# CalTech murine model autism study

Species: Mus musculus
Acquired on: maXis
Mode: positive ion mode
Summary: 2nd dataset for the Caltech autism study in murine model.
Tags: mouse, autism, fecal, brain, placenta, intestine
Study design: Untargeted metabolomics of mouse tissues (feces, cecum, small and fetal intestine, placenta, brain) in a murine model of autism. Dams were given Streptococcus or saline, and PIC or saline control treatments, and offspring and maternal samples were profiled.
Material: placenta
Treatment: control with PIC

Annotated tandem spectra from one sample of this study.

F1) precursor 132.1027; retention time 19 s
86.0971	0.73 <C5H12N+ (CH2O2 lost)>
90.0554	0.05 <C3H8NO2+ (C3H6 lost)>
132.1026	1.00 <C6H14NO2+ (precursor)>
Which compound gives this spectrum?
Ion C6H14NO2+, likely [M+H]+ of C6H13NO2; structure open. Class: Carboxylic acids and derivatives.
Structure candidates for C6H13NO2 [M+H]+, most likely first: 2-(propylamino)propanoic acid, CCCNC(C)C(=O)O 0.08 | Leucine, CC(C)CC(N)C(=O)O 0.08 | other 0.84

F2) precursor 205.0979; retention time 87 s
118.0662	0.10 <C8H8N+ (C3H5NO2 lost)>
144.0819	0.05 <C10H10N+ (CH3NO2 lost)>
146.0607	0.34 <C9H8NO+ (C2H5NO lost)>
159.0909	0.08
188.0717	1.00 <C11H10NO2+ (NH3 lost)>
189.0745	0.19
205.0995	0.42 <C11H13N2O2+ (precursor)>
Best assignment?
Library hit: Tryptophan; C11H12N2O2; [M+H]+; NC(Cc1c[nH]c2ccccc12)C(=O)O. The spectrum does not separate it from O=C(O)CNCc1c[nH]c2ccccc12.

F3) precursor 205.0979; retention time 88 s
132.0813	0.07 <C9H10N+ (C2H3NO2 lost)>
144.0805	0.09 <C10H10N+ (CH3NO2 lost)>
146.0614	0.18 <C9H8NO+ (C2H5NO lost)>
147.0609	0.06
170.0602	0.05 <C11H8NO+ (H2O + NH3 lost)>
188.0715	1.00 <C11H10NO2+ (NH3 lost)>
189.0733	0.08
205.0989	0.25 <C11H13N2O2+ (precursor)>
Identity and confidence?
Putatively Tryptophan (C11H12N2O2, [M+H]+): NC(Cc1c[nH]c2ccccc12)C(=O)O The isomer O=C(O)CNCc1c[nH]c2ccccc12 fits about as well.

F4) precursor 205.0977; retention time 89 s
118.0655	0.07 <C8H8N+ (C3H5NO2 lost)>
142.0662	0.06 <C10H8N+ (CH5NO2 lost)>
143.0740	0.06
144.0817	0.08 <C10H10N+ (CH3NO2 lost)>
146.0596	0.32 <C9H8NO+ (C2H5NO lost)>
147.0645	0.05
159.0897	0.07
170.0611	0.08 <C11H8NO+ (H2O + NH3 lost)>
188.0712	1.00 <C11H10NO2+ (NH3 lost)>
189.0748	0.08
205.0948	0.18
Best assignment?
Neutral formula C11H12N2O2 ([M+H]+); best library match Tryptophan, SMILES NC(Cc1c[nH]c2ccccc12)C(=O)O. Could also be O=C(O)CNCc1c[nH]c2ccccc12.

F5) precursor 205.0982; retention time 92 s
118.0665	0.08
144.0817	0.12 <C10H10N+ (CH3NO2 lost)>
145.0825	0.04
146.0605	0.48 <C9H8NO+ (C2H5NO lost)>
159.0930	0.07 <C10H11N2+ (CH2O2 lost)>
188.0713	1.00 <C11H10NO2+ (NH3 lost)>
189.0762	0.12
205.0967	0.20 <C11H13N2O2+ (precursor)>
Which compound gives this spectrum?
C11H12N2O2, seen as [M+H]+. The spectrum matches Tryptophan, NC(Cc1c[nH]c2ccccc12)C(=O)O (MSI level 2). Could also be O=C(O)CNCc1c[nH]c2ccccc12. Compound class: Indoles and derivatives.

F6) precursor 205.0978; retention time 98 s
118.0647	0.11 <C8H8N+ (C3H5NO2 lost)>
144.0815	0.13 <C10H10N+ (CH3NO2 lost)>
146.0616	0.30
159.0940	0.09
170.0582	0.08
188.0714	1.00 <C11H10NO2+ (NH3 lost)>
189.0720	0.07
205.0982	0.29 <C11H13N2O2+ (precursor)>
What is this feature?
Neutral formula C11H12N2O2 ([M+H]+); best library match Tryptophan, SMILES NC(Cc1c[nH]c2ccccc12)C(=O)O. Ambiguous: O=C(O)CNCc1c[nH]c2ccccc12 fits too.

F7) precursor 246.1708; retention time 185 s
85.0284	0.25 <C4H5O2+>
85.0654	0.03 <C5H9O+>
86.0350	0.03
116.9342	0.02
136.9301	0.02
144.1047	0.07
166.1398	0.03
175.9596	0.02
187.0850	0.04
199.0831	0.05
199.1052	0.03
244.2131	0.03
246.1704	1.00 <C12H24NO4+ (precursor)>
Which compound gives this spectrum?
Ion formula C12H24NO4+; adduct and structure open.

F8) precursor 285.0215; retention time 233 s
92.0494	0.11 <C6H6N+>
108.0452	0.13 <C6H6NO+>
156.0117	1.00 <C6H6NO2S+>
157.0142	0.08
285.0218	0.88 <C10H10ClN4O2S+ (precursor)>
Annotation?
[M+H]+ of C10H9ClN4O2S: Sulfachloropyridazine, Nc1ccc(S(=O)(=O)Nc2ccc(Cl)nn2)cc1.
Structure candidates for C10H9ClN4O2S [M+H]+, most likely first: Sulfachloropyridazine, Nc1ccc(S(=O)(=O)Nc2ccc(Cl)nn2)cc1 0.91 | Sulfaclozine, Nc1ccc(S(=O)(=O)Nc2cncc(Cl)n2)cc1 0.04 | other 0.05

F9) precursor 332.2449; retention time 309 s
83.0850	0.05 <C6H11+>
85.0289	0.17 <C4H5O2+>
86.0282	0.07
113.0573	0.07
144.1031	0.05 <C7H14NO2+>
145.0490	0.14 <C6H9O4+>
149.0585	0.24
194.9247	0.03
224.9822	0.04
255.1557	0.16
256.0830	0.06
258.0461	0.04
273.1645	0.06
332.2437	1.00 <C17H34NO5+ (precursor)>
Identity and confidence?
CAR 10:0;O, C17H33NO5, [M+H]+; acylcarnitine by its class-specific fragments.

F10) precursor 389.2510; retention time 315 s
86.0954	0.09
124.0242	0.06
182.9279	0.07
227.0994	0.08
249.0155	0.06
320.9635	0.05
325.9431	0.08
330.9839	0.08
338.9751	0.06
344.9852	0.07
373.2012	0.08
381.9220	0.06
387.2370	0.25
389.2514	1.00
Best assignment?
No confident match or formula.

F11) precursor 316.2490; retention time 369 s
85.0286	0.33 <C4H5O2+>
144.1029	0.08 <C7H14NO2+>
149.0594	0.10 <C9H9O2+>
155.1467	0.03
196.9958	0.04
217.9968	0.04
228.9674	0.03
228.9950	0.04
247.1661	0.04
257.1764	0.08 <C14H25O4+ (C3H9N lost)>
258.1784	0.03
265.1701	0.03
278.1430	0.04
316.2469	1.00 <C17H34NO4+ (precursor)>
Annotation?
acylcarnitine; CAR 10:0; C17H33NO4; [M+H]+. Branching and the place of the chain on the backbone are not determined.

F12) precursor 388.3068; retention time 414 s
85.0291	0.25 <C4H5O2+>
113.1026	0.01
144.1031	0.05 <C7H14NO2+>
145.0530	0.03
191.1787	0.02
195.9341	0.01
226.0500	0.01
238.0876	0.01
302.2595	0.01
304.8026	0.01
329.2320	0.04 <C18H33O5+ (C3H9N lost)>
368.1795	0.01
388.3067	1.00 <C21H42NO5+ (precursor)>
Which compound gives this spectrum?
[M+H]+ of CAR 14:0;O, C21H41NO5 (rule-based lipid annotation).
